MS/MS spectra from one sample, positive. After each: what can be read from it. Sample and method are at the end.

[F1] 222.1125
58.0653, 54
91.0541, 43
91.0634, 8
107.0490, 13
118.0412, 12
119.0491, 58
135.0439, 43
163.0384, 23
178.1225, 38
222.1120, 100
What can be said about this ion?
The ion is C12H16NO3+. Eluted at 4.3 min.

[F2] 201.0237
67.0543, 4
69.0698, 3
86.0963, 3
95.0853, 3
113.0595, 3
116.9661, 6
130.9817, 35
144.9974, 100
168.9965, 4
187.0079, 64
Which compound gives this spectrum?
Not annotated. Eluted at 4.5 min.

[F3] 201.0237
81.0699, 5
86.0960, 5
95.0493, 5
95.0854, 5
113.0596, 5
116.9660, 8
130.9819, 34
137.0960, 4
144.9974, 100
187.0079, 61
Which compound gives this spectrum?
No annotation. Eluted at 4.7 min.

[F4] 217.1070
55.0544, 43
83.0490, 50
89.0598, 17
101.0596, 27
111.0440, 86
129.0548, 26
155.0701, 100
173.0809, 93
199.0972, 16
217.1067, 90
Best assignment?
Assigned ions: 173.0809 C8H13O4+, 155.0701 C8H11O3+, 111.0440 C6H7O2+, 83.0490 C5H7O+. The ion is C10H17O5+. Eluted at 5.0 min.

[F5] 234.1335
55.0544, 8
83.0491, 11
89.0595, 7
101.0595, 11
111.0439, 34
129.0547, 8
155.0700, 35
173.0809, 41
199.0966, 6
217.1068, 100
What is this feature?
The ion is C10H20NO5+. Eluted at 5.0 min.

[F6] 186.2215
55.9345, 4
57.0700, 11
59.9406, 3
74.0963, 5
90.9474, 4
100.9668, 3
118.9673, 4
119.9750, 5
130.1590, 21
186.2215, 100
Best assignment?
The ion is C12H28N+. Eluted at 5.4 min.

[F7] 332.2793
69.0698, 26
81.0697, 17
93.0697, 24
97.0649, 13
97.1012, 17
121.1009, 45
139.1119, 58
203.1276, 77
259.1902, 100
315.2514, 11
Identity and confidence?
Peaks explained: 259.1902 C14H27O4+, 203.1276 C10H19O4+, 139.1119 C9H15O+, 121.1009 C9H13+. [M+NH4]+ of C18H34O4: Dibutyl sebacate, CCCCOC(=O)CCCCCCCCC(=O)OCCCC. Class: Fatty Acyls. Eluted at 5.8 min.
Chance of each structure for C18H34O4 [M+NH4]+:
  Dibutyl sebacate, CCCCOC(=O)CCCCCCCCC(=O)OCCCC, p=0.94
  other, p=0.06

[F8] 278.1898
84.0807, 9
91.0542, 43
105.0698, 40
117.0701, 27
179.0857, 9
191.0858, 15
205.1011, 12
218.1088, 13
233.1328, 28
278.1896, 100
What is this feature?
Putatively Amitriptyline (C20H23N, [M+H]+): C1Cc2ccccc2C(=CCCN(C)C)c2ccccc21. Eluted at 6.2 min.

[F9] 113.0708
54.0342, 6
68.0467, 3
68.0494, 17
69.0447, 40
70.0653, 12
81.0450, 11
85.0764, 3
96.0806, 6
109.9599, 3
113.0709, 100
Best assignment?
The ion is C5H9N2O+. Eluted at 6.3 min.

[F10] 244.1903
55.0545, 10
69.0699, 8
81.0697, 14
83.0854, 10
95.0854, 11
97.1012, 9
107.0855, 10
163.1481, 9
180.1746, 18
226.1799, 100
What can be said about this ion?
Ion C13H26NO3+, likely [M+H]+ of C13H25NO3; structure open. Eluted at 6.5 min.
Chance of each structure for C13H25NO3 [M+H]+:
  13-amino-13-oxotridecanoic acid, NC(=O)CCCCCCCCCCCC(=O)O (in silico), p=0.21
  other, p=0.79

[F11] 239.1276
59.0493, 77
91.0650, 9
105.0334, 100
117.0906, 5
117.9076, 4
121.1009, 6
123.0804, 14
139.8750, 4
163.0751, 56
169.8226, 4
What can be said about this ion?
Ion C13H19O4+, likely [M+H]+ of C13H18O4; structure open. Eluted at 6.5 min.
Chance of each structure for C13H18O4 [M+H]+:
  2-[2-(2-methoxyethoxy)ethoxy]-1-phenylethanone, COCCOCCOCC(=O)c1ccccc1, p=0.14
  1-(2-hydroxypropoxy)propan-2-yl benzoate, CC(O)COCC(C)OC(=O)c1ccccc1, p=0.09
  other, p=0.77

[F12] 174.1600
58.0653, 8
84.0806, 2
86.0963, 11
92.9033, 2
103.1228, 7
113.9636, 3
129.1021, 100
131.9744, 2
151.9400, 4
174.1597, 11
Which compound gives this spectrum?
The ion is C8H20N3O+. Eluted at 6.5 min.
Chance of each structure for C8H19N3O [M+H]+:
  1-[3-(dimethylamino)propyl]-3-ethylurea, CCNC(=O)NCCCN(C)C, p=0.20
  other, p=0.80

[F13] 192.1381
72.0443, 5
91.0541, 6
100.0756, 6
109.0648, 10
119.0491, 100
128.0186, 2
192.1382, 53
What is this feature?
Peaks explained: 119.0491 C8H7O+, 109.0648 C7H9O+, 100.0756 C5H10NO+, 91.0541 C7H7+. DEET, C12H17NO, [M+H]+, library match (level 2). SMILES CCN(CC)C(=O)c1cccc(C)c1. Eluted at 6.6 min.

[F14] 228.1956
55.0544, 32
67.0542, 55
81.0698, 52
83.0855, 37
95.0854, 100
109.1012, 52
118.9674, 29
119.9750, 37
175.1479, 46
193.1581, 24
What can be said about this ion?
Fragments: 95.0854 C7H11+, 67.0542 C5H7+. The ion is C13H26NO2+. Eluted at 6.7 min.

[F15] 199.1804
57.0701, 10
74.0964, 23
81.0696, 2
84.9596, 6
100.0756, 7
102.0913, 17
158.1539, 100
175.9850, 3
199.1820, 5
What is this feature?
Peaks explained: 158.1539 C9H20NO+, 102.0913 C5H12NO+, 74.0964 C4H12N+. The ion is C11H23N2O+. Class: Organic carbonic acids and derivatives. Eluted at 6.7 min.

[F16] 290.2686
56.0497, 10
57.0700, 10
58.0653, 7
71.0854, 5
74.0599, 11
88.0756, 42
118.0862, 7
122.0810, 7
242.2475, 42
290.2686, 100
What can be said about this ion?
The ion is C16H36NO3+. Class: Organonitrogen compounds. Eluted at 6.8 min.

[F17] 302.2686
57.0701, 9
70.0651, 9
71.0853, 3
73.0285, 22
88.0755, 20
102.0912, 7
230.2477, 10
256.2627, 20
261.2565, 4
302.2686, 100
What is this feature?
Ion C17H36NO3+, likely [M+H]+ of C17H35NO3; structure open. Eluted at 6.8 min.

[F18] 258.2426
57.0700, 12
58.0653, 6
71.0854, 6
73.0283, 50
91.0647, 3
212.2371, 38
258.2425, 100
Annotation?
Ion C15H32NO2+, likely [M+H]+ of C15H31NO2; structure open. Class: Carboxylic acids and derivatives. Eluted at 6.8 min.

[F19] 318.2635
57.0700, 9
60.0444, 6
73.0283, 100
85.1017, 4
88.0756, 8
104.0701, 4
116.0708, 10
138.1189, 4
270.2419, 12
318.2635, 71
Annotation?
Peaks explained: 270.2419 C16H32NO2+, 116.0708 C5H10NO2+, 73.0283 C3H5O2+. Tentative composition C17H36NO4+. Eluted at 6.8 min.

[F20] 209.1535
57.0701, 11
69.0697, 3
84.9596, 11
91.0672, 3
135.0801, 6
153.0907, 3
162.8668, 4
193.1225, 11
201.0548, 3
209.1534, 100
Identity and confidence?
The ion is C13H21O2+. Eluted at 6.9 min.

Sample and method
Acquired on: Q Exactive
Run type: blank
Dataset: BAAT knockout mouse metabolome
Tags: Mouse, bile acid, BAAT
